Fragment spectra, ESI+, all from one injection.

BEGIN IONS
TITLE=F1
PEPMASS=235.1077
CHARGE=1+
105.070 2
115.054 2
117.057 8
119.086 1
133.101 2
150.091 100 C9H12NO+
151.095 5
161.096 1
178.086 94 C10H12NO2+
179.090 5
189.102 83 C11H13N2O+
190.105 5
217.098 2
235.108 38 C12H15N2O3+ precursor
END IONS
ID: Ion C12H15N2O3+, likely [M+H]+ of C12H14N2O3; structure open. Likely class: Carboxylic acids and derivatives. RT 3.8 min.
Structure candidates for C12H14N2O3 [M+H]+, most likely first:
- C=CCCc1ccc(C(=O)NCC(=O)O)nc1 (in silico): 15%
- something else: 85%

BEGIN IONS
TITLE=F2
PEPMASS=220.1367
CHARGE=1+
55.055 13 C4H7+
61.011 26 C2H5S+
67.054 8 C5H7+
69.034 23 C4H5O+
79.054 8 C6H7+
81.070 10 C6H9+
83.086 27 C6H11+
90.948 7
97.101 86 C7H13+
119.086 8 C9H11+
125.096 100 C8H13O+
135.080 9
143.106 42 C8H15O2+
203.109 90 C10H19O2S+
END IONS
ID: The ion is C10H22NO2S+. Likely class: Lactones. RT 3.3 min.

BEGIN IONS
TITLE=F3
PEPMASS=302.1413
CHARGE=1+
85.028 46 C4H5O2+
91.054 12 C7H7+
99.080 12 C6H11O+
105.070 27 C8H9+
119.085 59 C9H11+
133.101 12 C10H13+
143.085 28 C11H11+
147.081 49 C10H11O+
161.096 100 C11H13O+
189.091 81 C12H13O2+
207.102 54 C12H15O3+
225.112 32 C12H17O4+
237.908 12
285.116 34 C14H21O4S+
END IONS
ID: The ion is C14H24NO4S+. RT 3.0 min.

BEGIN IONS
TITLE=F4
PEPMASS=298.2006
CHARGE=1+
60.081 11 C3H10N+
85.028 100 C4H5O2+
88.923 3
100.083 3
109.101 22 C8H13+
137.097 4 C9H13O+
155.107 4
225.760 3
239.128 7 C13H19O4+
246.077 3
298.201 36 C16H28NO4+ precursor
END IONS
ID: Level 3: CAR 9:2 | C16H27NO4 | [M+H]+. RT 3.6 min.

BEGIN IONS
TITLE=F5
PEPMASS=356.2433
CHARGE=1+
60.081 23 C3H10N+
69.070 4
79.054 8 C6H7+
85.028 100 C4H5O2+
93.070 15 C7H9+
107.085 10 C8H11+
133.101 9 C10H13+
135.117 51 C10H15+
144.102 3
149.132 9 C11H17+
159.117 12 C12H15+
177.127 10 C12H17O+
195.138 3
356.243 89 C19H34NO5+ precursor
END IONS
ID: CAR 12:2;O, C19H33NO5, [M+H]+; acylcarnitine by its class-specific fragments. RT 3.2 min.

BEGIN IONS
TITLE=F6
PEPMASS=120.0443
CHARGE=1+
65.039 18 C5H5+
78.931 2
91.054 2
92.049 99 C6H6N+
93.053 3
97.007 1
110.060 2
120.044 100 C7H6NO+ precursor
END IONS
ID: The ion is C7H6NO+. RT 3.8 min.

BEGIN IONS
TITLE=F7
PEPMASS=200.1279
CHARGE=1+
55.055 42 C4H7+
67.055 8 C5H7+
69.034 7 C4H5O+
69.070 8 C5H9+
76.039 100 C2H6NO2+
79.054 5 C6H7+
81.070 7 C6H9+
83.086 36 C6H11+
97.101 90 C7H13+
107.085 9 C8H11+
117.960 6
125.096 51 C8H13O+
154.123 9 C9H16NO+
200.128 34 C10H18NO3+ precursor
END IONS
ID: The ion is C10H18NO3+. Likely class: Carboxylic acids and derivatives. RT 3.5 min.

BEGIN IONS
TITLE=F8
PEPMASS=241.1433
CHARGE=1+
69.034 36 C4H5O+
69.070 44 C5H9+
81.070 26 C6H9+
87.044 23 C4H7O2+
93.070 48 C7H9+
95.086 29 C7H11+
111.080 61 C7H11O+
129.054 45 C6H9O3+
129.091 37 C7H13O2+
143.070 26 C7H11O3+
157.086 44 C8H13O3+
177.128 27 C12H17O+
195.137 41 C12H19O2+
241.143 100 C13H21O4+ precursor
END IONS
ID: Ion C13H21O4+, likely [M+H]+ of C13H20O4; structure open. RT 3.1 min.

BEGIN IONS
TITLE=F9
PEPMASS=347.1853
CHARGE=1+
121.065 46 C8H9O+
123.081 4 C8H11O+
250.138 5
256.000 5
265.160 10
283.166 5
287.163 5
347.185 100 C20H27O5+ precursor
END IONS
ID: The ion is C20H27O5+. RT 3.3 min.
Structure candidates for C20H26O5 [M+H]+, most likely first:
- COC(=O)C1C(C)C2CC1C(C(=O)OCc1ccc(OC)cc1)C2C: 11%
- COc1ccc(COCCCC2(C)OCC3C(C)=CC(=O)C32O)cc1: 3%
- something else: 86%

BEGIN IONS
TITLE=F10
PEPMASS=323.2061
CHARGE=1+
59.050 100 C3H7O+
80.050 4
103.075 5 C5H11O2+
131.070 51 C6H11O3+
END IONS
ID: Ion C15H31O7+, likely [M+H]+ of C15H30O7; structure open. Likely class: Organooxygen compounds. RT 3.4 min.
Structure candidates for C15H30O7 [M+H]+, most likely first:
- CC(O)COC(C)COC(C)COC(C)COC(C)C(=O)O (in silico): 16%
- CC(O)COC(C)COC(C)COC(C)COCCC(=O)O: 3%
- something else: 81%

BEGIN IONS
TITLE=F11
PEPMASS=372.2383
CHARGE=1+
60.081 16 C3H10N+
67.054 10 C5H7+
81.070 31 C6H9+
85.028 32 C4H5O2+
91.054 6 C7H7+
95.086 5 C7H11+
121.101 5 C9H13+
123.117 10 C9H15+
133.101 36 C10H13+
151.111 10 C10H15O+
175.983 5
213.075 6 C10H13O5+
295.154 5 C16H23O5+
372.238 100 C19H34NO6+ precursor
END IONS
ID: [M+H]+ of CAR 12:2;O2, C19H33NO6 (rule-based lipid annotation). RT 3.1 min.

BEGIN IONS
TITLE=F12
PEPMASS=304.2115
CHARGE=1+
50.984 5
58.045 5
60.081 6 C3H10N+
80.006 5
85.028 100 C4H5O2+
103.006 6
125.097 6
208.882 10
226.893 31
304.211 57 C15H30NO5+ precursor
END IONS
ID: Fragments are those of a acylcarnitine. Mass fits CAR 8:0;O, C15H29NO5, as [M+H]+. RT 3.0 min.

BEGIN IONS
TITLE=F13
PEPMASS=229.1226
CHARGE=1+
57.034 17 C3H5O+
67.054 73 C5H7+
91.054 14 C7H7+
105.070 14 C8H9+
109.101 100 C8H13+
129.070 13 C10H9+
135.044 92 C8H7O2+
143.086 33 C11H11+
149.060 44 C9H9O2+
157.101 12 C12H13+
173.060 13 C11H9O2+
173.117 20
187.075 14 C12H11O2+
229.122 88 C15H17O2+ precursor
END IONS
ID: The ion is C15H17O2+. RT 3.3 min.

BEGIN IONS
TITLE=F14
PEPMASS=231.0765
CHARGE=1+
91.054 3
109.101 8
131.086 4
140.107 3
143.085 8 C11H11+
146.060 100 C9H8NO+
166.946 3
174.055 44 C10H8NO2+
185.071 60 C11H9N2O+
185.132 8
189.962 6
207.972 15
213.127 4
231.077 38 C12H11N2O3+ precursor
END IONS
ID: Ion C12H11N2O3+, likely [M+H]+ of C12H10N2O3; structure open. Likely class: Carboxylic acids and derivatives. RT 3.4 min.
Structure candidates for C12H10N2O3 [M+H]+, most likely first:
- 2-(quinoline-2-carbonylamino)acetic acid, O=C(O)CNC(=O)c1ccc2ccccc2n1: 45%
- 2-(isoquinoline-1-carbonylamino)acetic acid, O=C(O)CNC(=O)c1nccc2ccccc12 (in silico): 8%
- something else: 47%

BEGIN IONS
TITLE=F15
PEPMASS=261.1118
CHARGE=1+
85.065 16 C5H9O+
95.049 17 C6H7O+
113.060 100 C6H9O2+
131.049 18 C9H7O+
133.065 16 C9H9O+
166.077 29 C13H10+•
175.039 41 C10H7O3+
177.055 17 C10H9O3+
181.101 23 C14H13+
199.112 25 C14H15O+
205.050 18 C11H9O4+
225.091 18 C15H13O2+
243.101 48 C15H15O3+
261.112 63 C15H17O4+ precursor
END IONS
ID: The ion is C15H17O4+. RT 3.5 min.

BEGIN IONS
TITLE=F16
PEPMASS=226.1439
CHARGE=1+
67.055 17 C5H7+
76.039 66 C2H6NO2+
81.070 28 C6H9+
91.054 21 C7H7+
105.070 13 C8H9+
107.085 19 C8H11+
109.101 44 C8H13+
123.117 19 C9H15+
133.101 100 C10H13+
151.112 50 C10H15O+
180.139 17 C11H18NO+
203.939 14
220.907 16
226.143 59 C12H20NO3+ precursor
END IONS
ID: The ion is C12H20NO3+. Likely class: Carboxylic acids and derivatives. RT 3.1 min.

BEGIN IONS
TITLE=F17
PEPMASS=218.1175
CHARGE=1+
71.049 2
83.049 1
91.054 1
118.065 2
130.065 12 C9H8N+
158.096 6 C11H12N+
166.946 5
172.112 5 C12H14N+
173.132 1
194.940 8
200.107 100 C13H14NO+
201.110 6
212.951 2
218.118 21 C13H16NO2+ precursor
END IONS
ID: Ion C13H16NO2+, likely [M+H]+ of C13H15NO2; structure open. RT 3.8 min.
Structure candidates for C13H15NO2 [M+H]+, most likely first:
- 4-(1H-indol-3-yl)-3-methylbutanoic acid, CC(CC(=O)O)Cc1c[nH]c2ccccc12: 15%
- 1-hydroxy-1-(1H-indol-3-yl)-3-methylbutan-2-one, CC(C)C(=O)C(O)c1c[nH]c2ccccc12: 11%
- something else: 74%

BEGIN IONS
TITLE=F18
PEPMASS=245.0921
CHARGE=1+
83.086 7
97.101 23
101.958 5
125.096 29
164.070 8 C9H10NO2+
170.060 100 C11H8NO+
189.113 23
END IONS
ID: Tentative composition C13H13N2O3+. RT 3.1 min.
Structure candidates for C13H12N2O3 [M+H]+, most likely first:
- Indolyl-3-acryloylglycine, O=C(O)CNC(=O)C=Cc1c[nH]c2ccccc12: 38%
- something else: 62%

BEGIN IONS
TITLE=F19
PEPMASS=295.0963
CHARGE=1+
67.054 2 C5H7+
89.967 2
107.049 3 C7H7O+
221.096 16 C16H13O+
225.092 4 C15H13O2+
249.090 26 C17H13O2+
267.101 49 C17H15O3+
277.086 3 C18H13O3+
295.096 100 C18H15O4+ precursor
END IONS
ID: The ion is C18H15O4+. RT 3.4 min.

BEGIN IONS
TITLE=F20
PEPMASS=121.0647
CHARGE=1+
53.039 12 C4H5+
55.018 5 C3H3O+
61.928 8
65.039 4 C5H5+
78.997 4
79.054 32 C6H7+
80.930 5
91.054 35 C7H7+
93.070 54 C7H9+
97.008 39
103.054 18 C8H7+
105.034 15 C7H5O+
105.070 15
121.065 100 C8H9O+ precursor
END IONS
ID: The ion is C8H9O+. RT 3.3 min.

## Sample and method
Sample origin: Mus musculus
Acquired on: Q Exactive
Study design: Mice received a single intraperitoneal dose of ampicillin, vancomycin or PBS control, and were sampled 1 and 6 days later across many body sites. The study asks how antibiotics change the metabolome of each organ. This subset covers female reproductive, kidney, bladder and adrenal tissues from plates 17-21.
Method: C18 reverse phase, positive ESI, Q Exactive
Sex: female
Extract: methanol-water (1:1)
Data set: ABX 3D Mouse Plates 17-21
